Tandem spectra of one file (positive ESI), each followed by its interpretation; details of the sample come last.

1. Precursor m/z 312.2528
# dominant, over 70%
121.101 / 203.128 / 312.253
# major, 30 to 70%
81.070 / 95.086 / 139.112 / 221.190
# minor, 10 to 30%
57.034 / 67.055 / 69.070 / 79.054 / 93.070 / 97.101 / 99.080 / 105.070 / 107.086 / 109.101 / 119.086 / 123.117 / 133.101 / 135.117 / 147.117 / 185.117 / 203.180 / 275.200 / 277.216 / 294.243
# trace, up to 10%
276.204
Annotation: Composition C18H34NO3+; not identified further. (p = 0.99). It comes off at 2.7 min.
Annotated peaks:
312.253 = C18H34NO3+ (precursor)
294.243 = C18H32NO2+ (loss of H2O)
277.216 = C18H29O2+ (loss of H2O + NH3)
221.190 = C15H25O+ (loss of C3H9NO2)
203.180 = C15H23+
185.117 = C10H17O3+
147.117 = C11H15+
139.112 = C9H15O+
135.117 = C10H15+
133.101 = C10H13+
123.117 = C9H15+
121.101 = C9H13+
119.086 = C9H11+
109.101 = C8H13+
107.086 = C8H11+
105.070 = C8H9+
99.080 = C6H11O+
97.101 = C7H13+
95.086 = C7H11+
93.070 = C7H9+
81.070 = C6H9+
79.054 = C6H7+
69.070 = C5H9+
67.055 = C5H7+
57.034 = C3H5O+

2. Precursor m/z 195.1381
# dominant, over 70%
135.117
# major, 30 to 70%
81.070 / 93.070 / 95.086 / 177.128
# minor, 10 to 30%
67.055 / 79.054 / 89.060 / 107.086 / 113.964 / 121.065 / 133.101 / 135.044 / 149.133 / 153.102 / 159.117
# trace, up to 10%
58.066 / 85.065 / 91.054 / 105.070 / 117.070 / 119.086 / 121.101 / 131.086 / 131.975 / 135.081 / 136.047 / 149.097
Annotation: Composition C12H19O2+; not identified further. Class: Lactones. (p = 1.00). It comes off at 2.7 min.
Annotated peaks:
177.128 = C12H17O+ (loss of H2O)
159.117 = C12H15+ (loss of 2 H2O)
149.133 = C11H17+ (loss of CH2O2)
149.097 = C10H13O+ (loss of C2H6O)
135.117 = C10H15+ (loss of C2H4O2)
135.081 = C9H11O+ (loss of C3H8O)
133.101 = C10H13+ (loss of C2H6O2)
131.086 = C10H11+ (loss of C2H8O2)
121.101 = C9H13+ (loss of C3H6O2)
121.065 = C8H9O+ (loss of C4H10O)
119.086 = C9H11+ (loss of C3H8O2)
117.070 = C9H9+ (loss of C3H10O2)
107.086 = C8H11+ (loss of C4H8O2)
105.070 = C8H9+ (loss of C4H10O2)
95.086 = C7H11+
93.070 = C7H9+
91.054 = C7H7+
85.065 = C5H9O+
81.070 = C6H9+
79.054 = C6H7+
67.055 = C5H7+

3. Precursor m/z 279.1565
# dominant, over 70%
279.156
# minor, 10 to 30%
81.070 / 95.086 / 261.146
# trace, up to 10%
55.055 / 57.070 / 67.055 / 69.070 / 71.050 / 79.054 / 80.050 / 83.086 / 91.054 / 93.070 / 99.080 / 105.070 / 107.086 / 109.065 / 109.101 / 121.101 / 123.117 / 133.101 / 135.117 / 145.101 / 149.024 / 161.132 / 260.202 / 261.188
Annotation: Composition C14H24NaO4+; not identified further. This ion alone may not settle the call. (p = 0.96). It comes off at 2.7 min.
Annotated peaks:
279.156 = C14H24NaO4+ (precursor)
261.146 = C14H22NaO3+ (loss of H2O)
161.132 = C12H17+
145.101 = C11H13+
135.117 = C10H15+
133.101 = C10H13+
123.117 = C9H15+
121.101 = C9H13+
109.101 = C8H13+
109.065 = C7H9O+
107.086 = C8H11+
105.070 = C8H9+
99.080 = C6H11O+
95.086 = C7H11+
93.070 = C7H9+
91.054 = C7H7+
83.086 = C6H11+
81.070 = C6H9+
79.054 = C6H7+
71.050 = C4H7O+
69.070 = C5H9+
67.055 = C5H7+
57.070 = C4H9+
55.055 = C4H7+

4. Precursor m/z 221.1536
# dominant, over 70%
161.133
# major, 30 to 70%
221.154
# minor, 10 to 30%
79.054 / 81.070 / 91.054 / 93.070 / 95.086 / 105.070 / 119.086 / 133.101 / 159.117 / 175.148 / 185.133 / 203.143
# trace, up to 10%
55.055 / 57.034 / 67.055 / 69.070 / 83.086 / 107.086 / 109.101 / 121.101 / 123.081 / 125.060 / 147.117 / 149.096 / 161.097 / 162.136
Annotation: Composition C14H21O2+; not identified further. (p = 1.00). It comes off at 2.8 min.
Annotated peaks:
221.154 = C14H21O2+ (precursor)
203.143 = C14H19O+ (loss of H2O)
185.133 = C14H17+ (loss of 2 H2O)
175.148 = C13H19+ (loss of CH2O2)
161.133 = C12H17+ (loss of C2H4O2)
161.097 = C11H13O+ (loss of C3H8O)
159.117 = C12H15+ (loss of C2H6O2)
149.096 = C10H13O+ (loss of C4H8O)
147.117 = C11H15+ (loss of C3H6O2)
133.101 = C10H13+ (loss of C4H8O2)
125.060 = C7H9O2+ (loss of C7H12)
123.081 = C8H11O+ (loss of C6H10O)
121.101 = C9H13+
119.086 = C9H11+
109.101 = C8H13+
107.086 = C8H11+
105.070 = C8H9+
95.086 = C7H11+
93.070 = C7H9+
91.054 = C7H7+
83.086 = C6H11+
81.070 = C6H9+
79.054 = C6H7+
69.070 = C5H9+
67.055 = C5H7+
57.034 = C3H5O+
55.055 = C4H7+

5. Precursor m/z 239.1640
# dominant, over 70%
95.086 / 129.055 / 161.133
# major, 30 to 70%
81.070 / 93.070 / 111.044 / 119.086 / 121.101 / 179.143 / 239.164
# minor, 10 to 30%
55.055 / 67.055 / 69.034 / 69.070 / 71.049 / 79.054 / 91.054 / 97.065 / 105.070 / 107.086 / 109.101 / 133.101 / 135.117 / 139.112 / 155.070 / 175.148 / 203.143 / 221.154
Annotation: Composition C14H23O3+; not identified further. (p = 1.00). It comes off at 2.8 min.
Annotated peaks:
239.164 = C14H23O3+ (precursor)
221.154 = C14H21O2+ (loss of H2O)
203.143 = C14H19O+ (loss of 2 H2O)
179.143 = C12H19O+ (loss of C2H4O2)
175.148 = C13H19+ (loss of CH2O2 + H2O)
161.133 = C12H17+ (loss of C2H6O3)
155.070 = C8H11O3+ (loss of C6H12)
139.112 = C9H15O+
135.117 = C10H15+
133.101 = C10H13+
129.055 = C6H9O3+
121.101 = C9H13+
119.086 = C9H11+
111.044 = C6H7O2+
109.101 = C8H13+
107.086 = C8H11+
105.070 = C8H9+
97.065 = C6H9O+
95.086 = C7H11+
93.070 = C7H9+
91.054 = C7H7+
81.070 = C6H9+
79.054 = C6H7+
71.049 = C4H7O+
69.070 = C5H9+
69.034 = C4H5O+
67.055 = C5H7+
55.055 = C4H7+

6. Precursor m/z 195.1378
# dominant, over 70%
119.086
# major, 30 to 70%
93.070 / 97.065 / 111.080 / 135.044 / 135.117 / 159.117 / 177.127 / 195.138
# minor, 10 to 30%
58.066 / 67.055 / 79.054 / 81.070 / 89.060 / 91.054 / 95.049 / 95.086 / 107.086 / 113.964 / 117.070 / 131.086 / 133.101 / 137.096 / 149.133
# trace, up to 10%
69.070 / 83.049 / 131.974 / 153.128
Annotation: Composition C12H19O2+; not identified further. (p = 0.99). It comes off at 2.9 min.
Annotated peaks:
195.138 = C12H19O2+ (precursor)
177.127 = C12H17O+ (loss of H2O)
159.117 = C12H15+ (loss of 2 H2O)
153.128 = C10H17O+ (loss of C2H2O)
149.133 = C11H17+ (loss of CH2O2)
137.096 = C9H13O+ (loss of C3H6O)
135.117 = C10H15+ (loss of C2H4O2)
133.101 = C10H13+ (loss of C2H6O2)
131.086 = C10H11+ (loss of C2H8O2)
119.086 = C9H11+ (loss of C3H8O2)
117.070 = C9H9+ (loss of C3H10O2)
111.080 = C7H11O+ (loss of C5H8O)
107.086 = C8H11+ (loss of C4H8O2)
97.065 = C6H9O+ (loss of C6H10O)
95.086 = C7H11+
95.049 = C6H7O+
93.070 = C7H9+
91.054 = C7H7+
83.049 = C5H7O+
81.070 = C6H9+
79.054 = C6H7+
69.070 = C5H9+
67.055 = C5H7+

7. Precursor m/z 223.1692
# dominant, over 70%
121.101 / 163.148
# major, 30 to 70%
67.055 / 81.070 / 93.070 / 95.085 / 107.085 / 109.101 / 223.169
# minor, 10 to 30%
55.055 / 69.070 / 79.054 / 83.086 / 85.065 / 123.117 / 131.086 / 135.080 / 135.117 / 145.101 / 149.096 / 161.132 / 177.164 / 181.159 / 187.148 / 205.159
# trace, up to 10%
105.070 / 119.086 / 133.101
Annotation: Composition C14H23O2+; not identified further. (p = 1.00). It comes off at 3.0 min.
Annotated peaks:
223.169 = C14H23O2+ (precursor)
205.159 = C14H21O+ (loss of H2O)
187.148 = C14H19+ (loss of 2 H2O)
181.159 = C12H21O+ (loss of C2H2O)
177.164 = C13H21+ (loss of CH2O2)
163.148 = C12H19+ (loss of C2H4O2)
161.132 = C12H17+ (loss of C2H6O2)
149.096 = C10H13O+ (loss of C4H10O)
145.101 = C11H13+ (loss of C3H10O2)
135.117 = C10H15+ (loss of C4H8O2)
135.080 = C9H11O+ (loss of C5H12O)
133.101 = C10H13+ (loss of C4H10O2)
123.117 = C9H15+
121.101 = C9H13+
119.086 = C9H11+
109.101 = C8H13+
107.085 = C8H11+
105.070 = C8H9+
95.085 = C7H11+
93.070 = C7H9+
85.065 = C5H9O+
83.086 = C6H11+
81.070 = C6H9+
79.054 = C6H7+
69.070 = C5H9+
67.055 = C5H7+
55.055 = C4H7+

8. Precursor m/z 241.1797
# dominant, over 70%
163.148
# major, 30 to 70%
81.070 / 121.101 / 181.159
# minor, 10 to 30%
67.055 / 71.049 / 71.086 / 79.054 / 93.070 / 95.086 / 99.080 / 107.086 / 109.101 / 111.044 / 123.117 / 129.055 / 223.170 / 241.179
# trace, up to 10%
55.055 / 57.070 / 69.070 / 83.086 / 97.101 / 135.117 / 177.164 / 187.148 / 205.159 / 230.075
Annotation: Level 3: related to FA 12:1;O, with +C2H2 (+26.0157 Da). So [M+H]+ of C14H24O3. The formula is firmer than the structure. It comes off at 3.0 min.
Annotated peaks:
241.179 = C14H25O3+ (precursor)
223.170 = C14H23O2+ (loss of H2O)
205.159 = C14H21O+ (loss of 2 H2O)
187.148 = C14H19+ (loss of 3 H2O)
181.159 = C12H21O+ (loss of C2H4O2)
163.148 = C12H19+ (loss of C2H6O3)
135.117 = C10H15+
123.117 = C9H15+
121.101 = C9H13+
109.101 = C8H13+
107.086 = C8H11+
99.080 = C6H11O+
97.101 = C7H13+
95.086 = C7H11+
93.070 = C7H9+
83.086 = C6H11+
81.070 = C6H9+
79.054 = C6H7+
71.049 = C4H7O+
69.070 = C5H9+
67.055 = C5H7+
57.070 = C4H9+
55.055 = C4H7+

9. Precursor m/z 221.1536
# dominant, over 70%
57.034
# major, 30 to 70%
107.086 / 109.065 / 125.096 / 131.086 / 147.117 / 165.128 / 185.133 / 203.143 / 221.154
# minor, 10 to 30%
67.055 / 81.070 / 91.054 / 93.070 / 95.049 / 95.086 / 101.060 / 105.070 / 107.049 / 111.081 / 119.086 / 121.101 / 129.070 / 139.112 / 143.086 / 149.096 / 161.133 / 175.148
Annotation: Composition C14H21O2+; not identified further. (p = 1.00). It comes off at 3.1 min.
Annotated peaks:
221.154 = C14H21O2+ (precursor)
203.143 = C14H19O+ (loss of H2O)
185.133 = C14H17+ (loss of 2 H2O)
175.148 = C13H19+ (loss of CH2O2)
165.128 = C11H17O+ (loss of C3H4O)
161.133 = C12H17+ (loss of C2H4O2)
149.096 = C10H13O+ (loss of C4H8O)
147.117 = C11H15+ (loss of C3H6O2)
143.086 = C11H11+ (loss of C3H10O2)
139.112 = C9H15O+ (loss of C5H6O)
131.086 = C10H11+ (loss of C4H10O2)
125.096 = C8H13O+ (loss of C6H8O)
121.101 = C9H13+
119.086 = C9H11+
111.081 = C7H11O+
109.065 = C7H9O+
107.086 = C8H11+
107.049 = C7H7O+
105.070 = C8H9+
101.060 = C5H9O2+
95.086 = C7H11+
95.049 = C6H7O+
93.070 = C7H9+
91.054 = C7H7+
81.070 = C6H9+
67.055 = C5H7+
57.034 = C3H5O+

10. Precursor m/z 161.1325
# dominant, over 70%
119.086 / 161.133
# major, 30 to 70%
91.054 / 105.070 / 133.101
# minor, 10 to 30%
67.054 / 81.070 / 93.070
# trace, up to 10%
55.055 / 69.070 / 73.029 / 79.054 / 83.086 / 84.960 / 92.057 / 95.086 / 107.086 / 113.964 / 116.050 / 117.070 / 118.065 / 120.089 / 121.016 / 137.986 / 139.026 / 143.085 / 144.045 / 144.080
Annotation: Composition C12H17+; not identified further. (p = 0.99). It comes off at 3.1 min.
Annotated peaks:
161.133 = C12H17+ (precursor)
133.101 = C10H13+ (loss of C2H4)
119.086 = C9H11+ (loss of C3H6)
117.070 = C9H9+ (loss of C3H8)
105.070 = C8H9+ (loss of C4H8)
95.086 = C7H11+ (loss of C5H6)
93.070 = C7H9+ (loss of C5H8)
91.054 = C7H7+ (loss of C5H10)
81.070 = C6H9+ (loss of C6H8)
79.054 = C6H7+ (loss of C6H10)
69.070 = C5H9+ (loss of C7H8)
67.054 = C5H7+ (loss of C7H10)

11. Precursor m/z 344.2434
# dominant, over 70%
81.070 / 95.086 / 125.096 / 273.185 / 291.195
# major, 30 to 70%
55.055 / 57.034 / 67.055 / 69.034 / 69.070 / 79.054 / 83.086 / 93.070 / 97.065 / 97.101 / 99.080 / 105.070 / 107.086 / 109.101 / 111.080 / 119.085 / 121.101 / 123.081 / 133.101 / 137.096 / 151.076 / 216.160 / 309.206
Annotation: Composition C18H34NO5+; not identified further. (p = 1.00). It comes off at 3.1 min.
Annotated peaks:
309.206 = C18H29O4+ (loss of H2O + NH3)
291.195 = C18H27O3+ (loss of 2 H2O + NH3)
273.185 = C18H25O2+ (loss of H9NO3)
216.160 = C11H22NO3+
151.076 = C9H11O2+
137.096 = C9H13O+
133.101 = C10H13+
125.096 = C8H13O+
123.081 = C8H11O+
121.101 = C9H13+
119.085 = C9H11+
111.080 = C7H11O+
109.101 = C8H13+
107.086 = C8H11+
105.070 = C8H9+
99.080 = C6H11O+
97.101 = C7H13+
97.065 = C6H9O+
95.086 = C7H11+
93.070 = C7H9+
83.086 = C6H11+
81.070 = C6H9+
79.054 = C6H7+
69.070 = C5H9+
69.034 = C4H5O+
67.055 = C5H7+
57.034 = C3H5O+
55.055 = C4H7+

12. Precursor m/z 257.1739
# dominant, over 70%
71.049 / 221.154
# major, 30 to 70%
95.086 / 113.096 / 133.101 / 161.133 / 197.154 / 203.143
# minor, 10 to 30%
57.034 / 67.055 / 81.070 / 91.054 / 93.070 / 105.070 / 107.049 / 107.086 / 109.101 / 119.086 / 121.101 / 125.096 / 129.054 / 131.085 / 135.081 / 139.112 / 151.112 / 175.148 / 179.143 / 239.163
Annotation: Composition C14H25O4+; not identified further. (p = 1.00). It comes off at 3.1 min.
Annotated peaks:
239.163 = C14H23O3+ (loss of H2O)
221.154 = C14H21O2+ (loss of 2 H2O)
203.143 = C14H19O+ (loss of 3 H2O)
197.154 = C12H21O2+ (loss of C2H4O2)
179.143 = C12H19O+ (loss of C2H6O3)
175.148 = C13H19+ (loss of CH6O4)
161.133 = C12H17+ (loss of C2H8O4)
151.112 = C10H15O+
139.112 = C9H15O+
135.081 = C9H11O+
133.101 = C10H13+
131.085 = C10H11+
129.054 = C6H9O3+
125.096 = C8H13O+
121.101 = C9H13+
119.086 = C9H11+
113.096 = C7H13O+
109.101 = C8H13+
107.086 = C8H11+
107.049 = C7H7O+
105.070 = C8H9+
95.086 = C7H11+
93.070 = C7H9+
91.054 = C7H7+
81.070 = C6H9+
71.049 = C4H7O+
67.055 = C5H7+
57.034 = C3H5O+

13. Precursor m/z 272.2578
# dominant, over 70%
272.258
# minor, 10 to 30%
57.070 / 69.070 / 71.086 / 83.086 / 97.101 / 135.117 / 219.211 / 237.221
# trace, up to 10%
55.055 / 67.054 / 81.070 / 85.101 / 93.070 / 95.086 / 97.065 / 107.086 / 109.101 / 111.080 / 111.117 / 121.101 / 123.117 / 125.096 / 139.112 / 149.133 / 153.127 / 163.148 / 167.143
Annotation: Composition C16H34NO2+; not identified further. Class: Fatty Acyls. (p = 1.00). It comes off at 3.1 min.
Annotated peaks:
272.258 = C16H34NO2+ (precursor)
237.221 = C16H29O+ (loss of H2O + NH3)
219.211 = C16H27+ (loss of 2 H2O + NH3)
149.133 = C11H17+
139.112 = C9H15O+
135.117 = C10H15+
125.096 = C8H13O+
123.117 = C9H15+
121.101 = C9H13+
111.117 = C8H15+
111.080 = C7H11O+
109.101 = C8H13+
107.086 = C8H11+
97.101 = C7H13+
97.065 = C6H9O+
95.086 = C7H11+
93.070 = C7H9+
85.101 = C6H13+
83.086 = C6H11+
81.070 = C6H9+
71.086 = C5H11+
69.070 = C5H9+
67.054 = C5H7+
57.070 = C4H9+
55.055 = C4H7+

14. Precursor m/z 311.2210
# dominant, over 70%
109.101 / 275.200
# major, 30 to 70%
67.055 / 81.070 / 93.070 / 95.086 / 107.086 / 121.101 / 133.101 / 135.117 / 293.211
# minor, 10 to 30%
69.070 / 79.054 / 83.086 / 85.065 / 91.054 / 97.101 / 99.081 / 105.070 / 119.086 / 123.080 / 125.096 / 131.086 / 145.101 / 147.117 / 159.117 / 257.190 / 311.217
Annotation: Composition C18H31O4+; not identified further. Class: Fatty Acyls. (p = 1.00). It comes off at 3.1 min.
Annotated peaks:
293.211 = C18H29O3+ (loss of H2O)
275.200 = C18H27O2+ (loss of 2 H2O)
257.190 = C18H25O+ (loss of 3 H2O)
159.117 = C12H15+
147.117 = C11H15+
145.101 = C11H13+
135.117 = C10H15+
133.101 = C10H13+
131.086 = C10H11+
125.096 = C8H13O+
123.080 = C8H11O+
121.101 = C9H13+
119.086 = C9H11+
109.101 = C8H13+
107.086 = C8H11+
105.070 = C8H9+
99.081 = C6H11O+
97.101 = C7H13+
95.086 = C7H11+
93.070 = C7H9+
91.054 = C7H7+
85.065 = C5H9O+
83.086 = C6H11+
81.070 = C6H9+
79.054 = C6H7+
69.070 = C5H9+
67.055 = C5H7+

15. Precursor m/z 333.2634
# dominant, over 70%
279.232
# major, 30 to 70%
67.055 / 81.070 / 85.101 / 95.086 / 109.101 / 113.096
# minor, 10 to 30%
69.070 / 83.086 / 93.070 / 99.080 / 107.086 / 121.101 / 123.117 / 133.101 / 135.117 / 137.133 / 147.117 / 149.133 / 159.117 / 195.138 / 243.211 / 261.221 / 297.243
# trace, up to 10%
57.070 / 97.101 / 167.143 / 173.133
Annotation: Ion C18H37O5+, likely [M+H]+ of C18H36O5; structure open. Class: Fatty Acyls. (p = 0.99). It comes off at 3.2 min.
Annotated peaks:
297.243 = C18H33O3+ (loss of 2 H2O)
279.232 = C18H31O2+ (loss of 3 H2O)
261.221 = C18H29O+ (loss of H8O4)
243.211 = C18H27+ (loss of H10O5)
173.133 = C13H17+
167.143 = C11H19O+
159.117 = C12H15+
149.133 = C11H17+
147.117 = C11H15+
137.133 = C10H17+
135.117 = C10H15+
133.101 = C10H13+
123.117 = C9H15+
121.101 = C9H13+
113.096 = C7H13O+
109.101 = C8H13+
107.086 = C8H11+
99.080 = C6H11O+
97.101 = C7H13+
95.086 = C7H11+
93.070 = C7H9+
85.101 = C6H13+
83.086 = C6H11+
81.070 = C6H9+
69.070 = C5H9+
67.055 = C5H7+
57.070 = C4H9+
Candidates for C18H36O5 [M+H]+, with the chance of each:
CCCCCC(O)C(O)CC(O)CCCCCCCCC(=O)O (in silico): 0.05
9,10,13-trihydroxystearic acid, CCCCCC(O)CCC(O)C(O)CCCCCCCC(=O)O: 0.04
9,12,13-trihydroxyoctadecanoic acid, CCCCCC(O)C(O)CCC(O)CCCCCCCC(=O)O (in silico): 0.03
not listed: 0.88

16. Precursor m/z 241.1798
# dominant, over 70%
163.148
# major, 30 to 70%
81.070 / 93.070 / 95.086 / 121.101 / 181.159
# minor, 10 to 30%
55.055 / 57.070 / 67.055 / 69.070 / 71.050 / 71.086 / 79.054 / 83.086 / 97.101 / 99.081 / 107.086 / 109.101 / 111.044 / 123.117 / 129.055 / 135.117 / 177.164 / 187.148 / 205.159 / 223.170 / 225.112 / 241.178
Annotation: Composition C14H25O3+; not identified further. (p = 0.97). It comes off at 3.2 min.
Annotated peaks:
241.178 = C14H25O3+ (precursor)
223.170 = C14H23O2+ (loss of H2O)
205.159 = C14H21O+ (loss of 2 H2O)
187.148 = C14H19+ (loss of 3 H2O)
181.159 = C12H21O+ (loss of C2H4O2)
177.164 = C13H21+ (loss of CH2O2 + H2O)
163.148 = C12H19+ (loss of C2H6O3)
135.117 = C10H15+
129.055 = C6H9O3+
123.117 = C9H15+
121.101 = C9H13+
111.044 = C6H7O2+
109.101 = C8H13+
107.086 = C8H11+
99.081 = C6H11O+
97.101 = C7H13+
95.086 = C7H11+
93.070 = C7H9+
83.086 = C6H11+
81.070 = C6H9+
79.054 = C6H7+
71.086 = C5H11+
71.050 = C4H7O+
69.070 = C5H9+
67.055 = C5H7+
57.070 = C4H9+
55.055 = C4H7+

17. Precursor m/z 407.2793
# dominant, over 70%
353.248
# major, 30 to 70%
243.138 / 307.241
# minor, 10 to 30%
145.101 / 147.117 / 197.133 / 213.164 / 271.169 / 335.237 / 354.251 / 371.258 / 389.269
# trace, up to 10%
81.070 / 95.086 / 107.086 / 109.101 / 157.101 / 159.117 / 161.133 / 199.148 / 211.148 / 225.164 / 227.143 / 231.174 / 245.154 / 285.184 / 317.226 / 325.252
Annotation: 3-alpha-7-beta-12-keto, C24H38O5, [M+H]+, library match (level 2). SMILES CC(CCC(=O)O)C1CCC2C3C(O)CC4CC(O)CCC4(C)C3CC(=O)C12C. Class: Lipids and lipid-like molecules > Steroids and steroid derivatives. It comes off at 3.2 min.
Annotated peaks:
389.269 = C24H37O4+ (loss of H2O)
371.258 = C24H35O3+ (loss of 2 H2O)
353.248 = C24H33O2+ (loss of 3 H2O)
335.237 = C24H31O+ (loss of H8O4)
325.252 = C23H33O+ (loss of CH6O4)
317.226 = C24H29+ (loss of H10O5)
307.241 = C23H31+
245.154 = C16H21O2+
231.174 = C16H23O+
213.164 = C16H21+
211.148 = C16H19+
199.148 = C15H19+
197.133 = C15H17+
161.133 = C12H17+
159.117 = C12H15+
157.101 = C12H13+
147.117 = C11H15+
145.101 = C11H13+
109.101 = C8H13+
107.086 = C8H11+
95.086 = C7H11+
81.070 = C6H9+

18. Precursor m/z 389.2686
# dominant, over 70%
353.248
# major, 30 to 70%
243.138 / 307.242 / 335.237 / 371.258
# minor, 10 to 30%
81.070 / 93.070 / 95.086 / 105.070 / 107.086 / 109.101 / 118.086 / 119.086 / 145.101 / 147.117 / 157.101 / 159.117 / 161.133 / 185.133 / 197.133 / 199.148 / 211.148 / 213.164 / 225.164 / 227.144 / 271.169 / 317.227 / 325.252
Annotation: Composition C24H37O4+; not identified further. Class: Steroids and steroid derivatives. (p = 1.00). It comes off at 3.2 min.
Annotated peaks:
371.258 = C24H35O3+ (loss of H2O)
353.248 = C24H33O2+ (loss of 2 H2O)
335.237 = C24H31O+ (loss of 3 H2O)
325.252 = C23H33O+ (loss of CH2O2 + H2O)
317.227 = C24H29+ (loss of H8O4)
307.242 = C23H31+ (loss of CH6O4)
271.169 = C18H23O2+
243.138 = C16H19O2+
227.144 = C16H19O+
225.164 = C17H21+
213.164 = C16H21+
211.148 = C16H19+
199.148 = C15H19+
197.133 = C15H17+
185.133 = C14H17+
161.133 = C12H17+
159.117 = C12H15+
157.101 = C12H13+
147.117 = C11H15+
145.101 = C11H13+
119.086 = C9H11+
109.101 = C8H13+
107.086 = C8H11+
105.070 = C8H9+
95.086 = C7H11+
93.070 = C7H9+
81.070 = C6H9+

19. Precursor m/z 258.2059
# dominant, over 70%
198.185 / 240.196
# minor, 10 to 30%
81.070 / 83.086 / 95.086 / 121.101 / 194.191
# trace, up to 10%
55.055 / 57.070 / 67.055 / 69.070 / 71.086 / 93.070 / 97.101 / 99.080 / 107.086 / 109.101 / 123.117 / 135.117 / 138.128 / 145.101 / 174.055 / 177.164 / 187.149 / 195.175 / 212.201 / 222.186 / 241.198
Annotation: Composition C14H28NO3+; not identified further. (p = 0.98). It comes off at 3.3 min.
Annotated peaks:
240.196 = C14H26NO2+ (loss of H2O)
212.201 = C13H26NO+ (loss of CH2O2)
198.185 = C12H24NO+ (loss of C2H4O2)
194.191 = C13H24N+ (loss of CH2O2 + H2O)
177.164 = C13H21+ (loss of CH7NO3)
145.101 = C11H13+
138.128 = C9H16N+
135.117 = C10H15+
123.117 = C9H15+
121.101 = C9H13+
109.101 = C8H13+
107.086 = C8H11+
99.080 = C6H11O+
97.101 = C7H13+
95.086 = C7H11+
93.070 = C7H9+
83.086 = C6H11+
81.070 = C6H9+
71.086 = C5H11+
69.070 = C5H9+
67.055 = C5H7+
57.070 = C4H9+
55.055 = C4H7+
Candidates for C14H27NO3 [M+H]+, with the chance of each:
12-acetamidododecanoic acid, CC(=O)NCCCCCCCCCCCC(=O)O: 0.18
14-amino-14-oxotetradecanoic acid, NC(=O)CCCCCCCCCCCCC(=O)O (in silico): 0.06
not listed: 0.76

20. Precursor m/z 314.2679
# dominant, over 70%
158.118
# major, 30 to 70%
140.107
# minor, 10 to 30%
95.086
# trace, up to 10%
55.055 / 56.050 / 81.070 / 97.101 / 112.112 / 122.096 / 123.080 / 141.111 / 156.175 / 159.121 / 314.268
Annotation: Composition C18H36NO3+; not identified further. (p = 1.00). It comes off at 3.3 min.
Annotated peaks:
314.268 = C18H36NO3+ (precursor)
158.118 = C8H16NO2+
140.107 = C8H14NO+
97.101 = C7H13+
95.086 = C7H11+

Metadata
Source given for the study: environmental samples
MS platform: Q Exactive
Preparation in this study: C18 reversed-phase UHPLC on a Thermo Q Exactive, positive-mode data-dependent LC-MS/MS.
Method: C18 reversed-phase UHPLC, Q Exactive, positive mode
Dataset: EMP 500 Metabolomics
MassIVE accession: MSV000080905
